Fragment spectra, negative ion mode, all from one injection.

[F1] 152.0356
- Dominant (>50%): 109.0296 [C6H5O2- (HNCO lost)]	110.0248 [C5H4NO2- (C2H2O lost)]	152.0354 [C7H6NO3- precursor]
- Minor (5-20%): 66.0349 [C4H4N- (C3H2O3 lost)]	81.0345 [C5H5O- (C2HNO2 lost)]	108.0219	108.0459 [C6H6NO- (CO2 lost)]	122.0377	123.0461
- Trace (<5%): 111.0281	124.0405	137.0194
Assignment: Likely formula C7H7NO3 ([M-H]-, ion C7H6NO3-). CE 27.5.
Ranked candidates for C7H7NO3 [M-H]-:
5-(nitrosomethyl)benzene-1,3-diol, O=NCc1cc(O)cc(O)c1 (0.20)
3,5-Dihydroxybenzamide, NC(=O)c1cc(O)cc(O)c1 (0.09)
5-acetyl-3H-pyridine-2,6-dione, CC(=O)C1=CCC(=O)NC1=O (0.04)
something else (0.67)

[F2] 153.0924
- Dominant (>50%): 109.0297 [C6H5O2- (C3H8 lost)]	153.0925 [C9H13O2- precursor]
- Minor (5-20%): 57.9690	58.9332	65.0033 [C4HO- (C5H12O lost)]	73.0292 [C3H5O2- (C6H8 lost)]	81.0344 [C5H5O- (C4H8O lost)]	83.0140 [C4H3O2- (C5H10 lost)]	88.0406	95.0138 [C5H3O2- (C4H10 lost)]	98.0873	110.0009	123.0089	125.0241	151.0039
Assignment: Likely formula C9H14O2 ([M-H]-, ion C9H13O2-). CE 27.5.

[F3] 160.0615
- Dominant (>50%): 88.0405 [C3H6NO2- (C3H4O2 lost)]
- Major (20-50%): 84.0455 [C4H6NO- (C2H4O3 lost)]
- Minor (5-20%): 57.0345 [C3H5O- (C3H5NO3 lost)]	59.0138 [C2H3O2- (C4H7NO2 lost)]	71.0138 [C3H3O2- (C3H7NO2 lost)]	74.0248 [C2H4NO2- (C4H6O2 lost)]	85.0295 [C4H5O2- (C2H5NO2 lost)]	87.0088 [C3H3O3- (C3H7NO lost)]	98.0612 [C5H8NO- (CH2O3 lost)]	118.0513 [C4H8NO3- (C2H2O lost)]	130.0511 [C5H8NO3- (CH2O lost)]	160.0616 [C6H10NO4- precursor]
- Trace (<5%): 58.0298 [C2H4NO- (C4H6O3 lost)]
Assignment: Likely formula C6H11NO4 ([M-H]-, ion C6H10NO4-). CE 27.5.

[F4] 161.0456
- Dominant (>50%): 57.0345 [C3H5O- (C3H4O4 lost)]	99.0453 [C5H7O2- (CH2O3 lost)]
- Major (20-50%): 59.0139 [C2H3O2- (C4H6O3 lost)]	101.0245 [C4H5O3- (C2H4O2 lost)]	161.0461 [C6H9O5- precursor]
- Minor (5-20%): 71.0138 [C3H3O2- (C3H6O3 lost)]	73.0296 [C3H5O2- (C3H4O3 lost)]	85.0296 [C4H5O2- (C2H4O3 lost)]	89.0245 [C3H5O3- (C3H4O2 lost)]	131.0351 [C5H7O4- (CH2O lost)]	133.0298
- Trace (<5%): 100.0489
Assignment: Ion formula C6H9O5-; adduct and structure open. Likely class: Fatty Acyls. CE 27.5.

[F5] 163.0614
- Dominant (>50%): 73.0295 [C3H5O2- (C3H6O3 lost)]
- Major (20-50%): 99.0452 [C5H7O2- (CH2O2 + H2O lost)]	145.0509 [C6H9O4- (H2O lost)]	163.0613 [C6H11O5- precursor]
- Minor (5-20%): 71.0139 [C3H3O2- (C3H8O3 lost)]	81.0345 [C5H5O- (CH6O4 lost)]	83.0139 [C4H3O2- (C2H8O3 lost)]	119.0504
- Trace (<5%): 83.0502 [C5H7O- (CH4O4 lost)]	101.0243 [C4H5O3- (C2H6O2 lost)]
Assignment: Ion formula C6H11O5-; adduct and structure open. CE 27.5.

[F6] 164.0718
- Dominant (>50%): 147.0453 [C9H7O2- (NH3 lost)]
- Major (20-50%): 72.0091 [C2H2NO2- (C7H8 lost)]	164.0717 [C9H10NO2- precursor]
- Minor (5-20%): 148.0485
Assignment: Neutral formula C9H11NO2 ([M-H]-); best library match Phenylalanine, SMILES NC(Cc1ccccc1)C(=O)O. CE 27.5.

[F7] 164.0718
- Dominant (>50%): 147.0453 [C9H7O2- (NH3 lost)]
- Major (20-50%): 72.0091 [C2H2NO2- (C7H8 lost)]	164.0717 [C9H10NO2- precursor]
- Minor (5-20%): 121.0296 [C7H5O2- (C2H5N lost)]	148.0487
Assignment: Putatively Phenylalanine (C9H11NO2, [M-H]-): NC(Cc1ccccc1)C(=O)O Isomers are not excluded. CE 27.5.

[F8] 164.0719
- Dominant (>50%): 164.0718 [C9H10NO2- precursor]
- Minor (5-20%): 121.0297 [C7H5O2- (C2H5N lost)]	136.0770 [C8H10NO- (CO lost)]
- Trace (<5%): 80.0507 [C5H6N- (C4H4O2 lost)]	93.0347 [C6H5O- (C3H5NO lost)]	108.0822 [C7H10N- (C2O2 lost)]	120.0456 [C7H6NO- (C2H4O lost)]	120.0541	121.0535 [C7H7NO-•]	135.0326	136.0403 [C7H6NO2- (C2H4 lost)]	137.0247	137.0485 [C7H7NO2-•]	137.0803	149.0483 [C8H7NO2-•]	150.0322	152.0355	153.0433
Assignment: Likely formula C9H11NO2 ([M-H]-, ion C9H10NO2-). CE 27.5.

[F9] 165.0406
- Dominant (>50%): 75.0088 [C2H3O3- (C3H6O3 lost)]	87.0088 [C3H3O3- (C2H6O3 lost)]	105.0194 [C3H5O4- (C2H4O2 lost)]	165.0406 [C5H9O6- precursor]
- Minor (5-20%): 59.0138 [C2H3O2- (C3H6O4 lost)]	71.0138 [C3H3O2- (C2H6O4 lost)]	72.9932 [C2HO3- (C3H8O3 lost)]	99.0089 [C4H3O3- (CH6O3 lost)]	129.0193 [C5H5O4- (2 H2O lost)]	147.0299 [C5H7O5- (H2O lost)]
- Trace (<5%): 117.0195 [C4H5O4- (CH4O2 lost)]
Assignment: Ion formula C5H9O6-; adduct and structure open. Likely class: Organooxygen compounds. CE 27.5.

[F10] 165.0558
- Dominant (>50%): 147.0454 [C9H7O2- (H2O lost)]	150.0324 [C8H6O3-•]
- Major (20-50%): 72.9931 [C2HO3- (C7H8 lost)]	119.0504 [C8H7O- (CH2O2 lost)]	165.0558 [C9H9O3- precursor]
- Minor (5-20%): 69.0926	121.0297 [C7H5O2- (C2H4O lost)]	122.0377 [C7H6O2-•]
- Trace (<5%): 148.0487
Assignment: Ion formula C9H9O3-; adduct and structure open. CE 27.5.

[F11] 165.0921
- Dominant (>50%): 165.0922 [C10H13O2- precursor]
- Major (20-50%): 106.0425 [C7H6O-•]
- Minor (5-20%): 108.0219 [C6H4O2-•]	121.0297 [C7H5O2- (C3H8 lost)]	121.0661 [C8H9O- (C2H4O lost)]
- Trace (<5%): 57.0344 [C3H5O- (C7H8O lost)]	59.0137 [C2H3O2- (C8H10 lost)]	75.0087	93.0348 [C6H5O- (C4H8O lost)]	95.0501 [C6H7O- (C4H6O lost)]	107.0456	123.0455 [C7H7O2- (C3H6 lost)]	138.0322	150.0322
Assignment: Ion formula C10H13O2-; adduct and structure open. CE 27.5.

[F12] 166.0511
- Dominant (>50%): 166.0510 [C8H8NO3- precursor]
- Major (20-50%): 151.0276 [C7H5NO3-•]
- Minor (5-20%): 121.0297 [C7H5O2- (CH3NO lost)]	136.0531
- Trace (<5%): 69.0844	108.0220	122.0329	123.0089	124.9843	151.0042	152.0120
Assignment: Likely formula C8H9NO3 ([M-H]-, ion C8H8NO3-). CE 27.5.
Ranked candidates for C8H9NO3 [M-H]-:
4-ethyl-2-nitrophenol, CCc1ccc(O)c([N+](=O)[O-])c1 (0.16)
something else (0.84)

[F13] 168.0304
- Dominant (>50%): 153.0069
- Major (20-50%): 123.0090
- Minor (5-20%): 168.0303 [C7H6NO4- precursor]
- Trace (<5%): 95.0140 [C5H3O2- (C2H3NO2 lost)]	154.0105
Assignment: Likely formula C7H7NO4 ([M-H]-, ion C7H6NO4-). CE 27.5.

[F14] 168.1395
- Dominant (>50%): 58.0298 [C2H4NO- (C8H14 lost)]
- Major (20-50%): 153.0068
- Minor (5-20%): 123.0088	125.0245	132.8678
- Trace (<5%): 168.1392 [C10H18NO- precursor]
Assignment: Likely formula C10H19NO ([M-H]-, ion C10H18NO-). CE 27.5.

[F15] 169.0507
- Dominant (>50%): 139.0038
- Major (20-50%): 111.0089 [C5H3O3- (C3H6O lost)]	154.0273 [C7H6O4-•]
- Minor (5-20%): 123.0453 [C7H7O2- (CH2O2 lost)]	125.0246 [C6H5O3- (C2H4O lost)]
- Trace (<5%): 140.0076
Assignment: Ion formula C8H9O4-; adduct and structure open. Likely class: Phenols. CE 27.5.

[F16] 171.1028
- Dominant (>50%): 171.1029 [C9H15O3- precursor]
- Minor (5-20%): 127.1130 [C8H15O- (CO2 lost)]
- Trace (<5%): 69.1031	125.0973 [C8H13O- (CH2O2 lost)]	153.0922 [C9H13O2- (H2O lost)]
Assignment: Ion formula C9H15O3-; adduct and structure open. CE 27.5.

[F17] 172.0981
- Dominant (>50%): 130.0875 [C6H12NO2- (C2H2O lost)]
- Minor (5-20%): 93.0347 [C6H5O- (C2H9NO2 lost)]	172.0981 [C8H14NO3- precursor]
Assignment: Likely formula C8H15NO3 ([M-H]-, ion C8H14NO3-). CE 27.5.
Ranked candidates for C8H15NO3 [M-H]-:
N-acetyl-l-leucine, CC(=O)NC(CC(C)C)C(=O)O (0.06)
N-acetyl-d-norleucine, CCCCC(NC(C)=O)C(=O)O (0.06)
N-Acetyl-allo-isoleucine, CCC(C)C(NC(C)=O)C(=O)O (0.05)
something else (0.83)

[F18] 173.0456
- Dominant (>50%): 73.0295 [C3H5O2- (C4H4O3 lost)]	93.0347 [C6H5O- (CH4O4 lost)]
- Major (20-50%): 83.0503 [C5H7O- (C2H2O4 lost)]	111.0453 [C6H7O2- (CH2O3 lost)]	137.0246 [C7H5O3- (2 H2O lost)]
- Minor (5-20%): 71.0138 [C3H3O2- (C4H6O3 lost)]	81.0345 [C5H5O- (C2H4O4 lost)]	85.0295 [C4H5O2- (C3H4O3 lost)]	99.0089 [C4H3O3- (C3H6O2 lost)]	99.0453 [C5H7O2- (C2H2O3 lost)]	142.9992 [C5H3O5- (C2H6 lost)]	155.0352 [C7H7O4- (H2O lost)]	173.0455 [C7H9O5- precursor]
Assignment: Ion formula C7H9O5-; adduct and structure open. CE 27.5.

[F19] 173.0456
- Dominant (>50%): 93.0347 [C6H5O- (CH4O4 lost)]
- Major (20-50%): 73.0295 [C3H5O2- (C4H4O3 lost)]	83.0503 [C5H7O- (C2H2O4 lost)]	111.0453 [C6H7O2- (CH2O3 lost)]	137.0246 [C7H5O3- (2 H2O lost)]
- Minor (5-20%): 71.0139 [C3H3O2- (C4H6O3 lost)]	81.0347 [C5H5O- (C2H4O4 lost)]	85.0297 [C4H5O2- (C3H4O3 lost)]	99.0089 [C4H3O3- (C3H6O2 lost)]	99.0453 [C5H7O2- (C2H2O3 lost)]	155.0352 [C7H7O4- (H2O lost)]	173.0455 [C7H9O5- precursor]
- Trace (<5%): 55.0187 [C3H3O- (C4H6O4 lost)]	65.0397 [C5H5- (C2H4O5 lost)]	142.9987 [C5H3O5- (C2H6 lost)]
Assignment: Ion formula C7H9O5-; adduct and structure open. CE 27.5.

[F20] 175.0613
- Dominant (>50%): 115.0402 [C5H7O3- (piece *C(O)(C(=O)O)C(C)C)]
- Major (20-50%): 59.0138 [C2H3O2- acetate or sugar cross-ring ion]	85.0660 [C5H9O- (C2H2O4 lost)]	113.0610 [C6H9O2- (CH2O3 lost)]	175.0613 [C7H11O5- precursor]
- Minor (5-20%): 131.0715 [C6H11O3- (CO2 lost)]	157.0506 [C7H9O4- (H2O lost)]
Assignment: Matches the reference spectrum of 2-Isopropylmalic acid. Formula C7H12O5, ion [M-H]-, structure OC(=O)C(O)(CC(=O)O)C(C)C. CE 27.5.

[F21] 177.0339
- Dominant (>50%): 74.0248 [C2H4NO2- glycinate]	143.0464 [C5H7N2O3- (H2S lost)]
- Major (20-50%): 58.0298 [C2H4NO- (C3H5NO2S lost)]	99.0565 [C4H7N2O- (CH2O2S lost)]	131.0465 [C4H7N2O3- (CH2S lost)]
- Minor (5-20%): 87.0563	133.0294	162.0325	177.0342 [C5H9N2O3S- precursor]
- Trace (<5%): 160.0074
Assignment: [M-H]-, C5H10N2O3S, NC(CS)C(=O)NCC(=O)O, Cys-gly [level 2] Stereochemistry is not determined. CE 27.5.

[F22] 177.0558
- Dominant (>50%): 162.0324 [C9H6O3-•]
- Minor (5-20%): 177.0556 [C10H9O3- precursor]
- Trace (<5%): 134.0376	163.0358
Assignment: Likely formula C10H10O3 ([M-H]-, ion C10H9O3-). CE 27.5.
Ranked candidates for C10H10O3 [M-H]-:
Coniferyl aldehyde, COc1cc(C=CC=O)ccc1O (0.26)
6-hydroxy-5-methoxy-2,3-dihydroinden-1-one, COc1cc2c(cc1O)C(=O)CC2 (0.05)
3-(3-hydroxy-4-methoxyphenyl)prop-2-enal, COc1ccc(C=CC=O)cc1O (0.03)
7-hydroxy-5-methoxy-2,3-dihydroinden-1-one, COc1cc(O)c2c(c1)CCC2=O (0.03)
something else (0.63)

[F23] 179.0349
- Dominant (>50%): 164.0116
- Major (20-50%): 135.0454 [C8H7O2- (CO2 lost)]	151.0401 [C8H7O3- (CO lost)]	179.0351 [C9H7O4- precursor]
- Minor (5-20%): 63.0240 [C5H3- (C4H4O4 lost)]	71.0138 [C3H3O2- (C6H4O2 lost)]	83.0139 [C4H3O2- (C5H4O2 lost)]	87.0089 [C3H3O3- (C6H4O lost)]	93.0347 [C6H5O- (C3H2O3 lost)]	95.0140 [C5H3O2- (C4H4O2 lost)]	107.0141	107.0503 [C7H7O- (C2O3 lost)]	109.0296 [C6H5O2- (C3H2O2 lost)]	111.0452	120.0218	137.0246 [C7H5O3- (C2H2O lost)]	151.0038	161.0455
Assignment: Likely formula C9H8O4 ([M-H]-, ion C9H7O4-). CE 27.5.
Ranked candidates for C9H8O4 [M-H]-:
4,6-dihydroxy-2-methyl-1-benzofuran-3-one, CC1Oc2cc(O)cc(O)c2C1=O (0.42)
2H-chromene-3,5,7-triol, OC1=Cc2c(O)cc(O)cc2OC1 (0.17)
5,7-dihydroxy-2,3-dihydrochromen-4-one, O=C1CCOc2cc(O)cc(O)c21 (0.04)
something else (0.37)

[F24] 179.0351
- Dominant (>50%): 135.0454 [C8H7O2- (CO2 lost)]
- Minor (5-20%): 87.0088 [C3H3O3- (C6H4O lost)]	134.0376	179.0352 [C9H7O4- precursor]
Assignment: Ion formula C9H7O4-; adduct and structure open. CE 27.5.

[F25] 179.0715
- Dominant (>50%): 121.0297 [C7H5O2- (C3H6O lost)]	164.0480 [C9H8O3-•]
- Major (20-50%): 87.0088 [C3H3O3- (C7H8 lost)]	135.0454 [C8H7O2- (C2H4O lost)]
- Minor (5-20%): 59.0138 [C2H3O2- (C8H8O lost)]	71.0139 [C3H3O2- (C7H8O lost)]	85.0296 [C4H5O2- (C6H6O lost)]	99.0089 [C4H3O3- (C6H8 lost)]	149.0248 [C8H5O3- (C2H6 lost)]	161.0459	179.0715 [C10H11O3- precursor]
- Trace (<5%): 89.0246 [C3H5O3- (C7H6 lost)]	101.0246 [C4H5O3- (C6H6 lost)]	165.0516
Assignment: Likely formula C10H12O3 ([M-H]-, ion C10H11O3-). CE 27.5.

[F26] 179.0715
- Dominant (>50%): 135.0818 [C9H11O- (CO2 lost)]	179.0714 [C10H11O3- precursor]
- Minor (5-20%): 57.0345 [C3H5O- (C7H6O2 lost)]
- Trace (<5%): 69.0379	87.0087 [C3H3O3- (C7H8 lost)]	135.0459 [C8H7O2- (C2H4O lost)]
Assignment: Likely formula C10H12O3 ([M-H]-, ion C10H11O3-). CE 27.5.

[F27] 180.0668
- Dominant (>50%): 119.0504 [C8H7O- (CH3NO2 lost)]	163.0403 [C9H7O3- (NH3 lost)]	180.0669 [C9H10NO3- precursor]
- Major (20-50%): 72.0092 [C2H2NO2- (C7H8O lost)]	93.0347 [C6H5O- (piece *c1ccc(O)cc1)]
- Trace (<5%): 106.0426	120.0539	137.9411	164.0436
Assignment: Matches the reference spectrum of Tyrosine. Formula C9H11NO3, ion [M-H]-, structure NC(Cc1ccc(O)cc1)C(=O)O. (Organic acids and derivatives / Carboxylic acids and derivatives). CE 27.5.

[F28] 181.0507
- Dominant (>50%): 121.0297 [C7H5O2- (C2H4O2 lost)]
- Minor (5-20%): 59.0138 [C2H3O2- (C7H6O2 lost)]	78.9591	79.9574	108.0457	119.0503 [C8H7O- (CH2O3 lost)]	138.0564	138.9373	181.0529 [C9H9O4- precursor]
- Trace (<5%): 123.0089	166.0273
Assignment: Ion formula C9H9O4-; adduct and structure open. CE 27.5.

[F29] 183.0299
- Dominant (>50%): 97.0296 [C5H5O2- (C3H2O3 lost)]	139.0402 [C7H7O3- (CO2 lost)]
- Major (20-50%): 71.0502	95.0503 [C6H7O- (C2O4 lost)]	183.0300 [C8H7O5- precursor]
- Minor (5-20%): 55.0188 [C3H3O- (C5H4O4 lost)]	115.0403
- Trace (<5%): 165.0195 [C8H5O4- (H2O lost)]
Assignment: Likely formula C8H8O5 ([M-H]-, ion C8H7O5-). CE 27.5.
Ranked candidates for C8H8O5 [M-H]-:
2,4,6-trihydroxy-3-methylbenzoic acid, Cc1c(O)cc(O)c(C(=O)O)c1O (0.47)
2-(4-hydroxy-2-methyl-6-oxopyran-3-yl)acetic acid, Cc1oc(=O)cc(O)c1CC(=O)O (0.03)
something else (0.50)

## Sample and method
Organism listed for the study: Schisandra chinensis
MS platform: Q Exactive
Data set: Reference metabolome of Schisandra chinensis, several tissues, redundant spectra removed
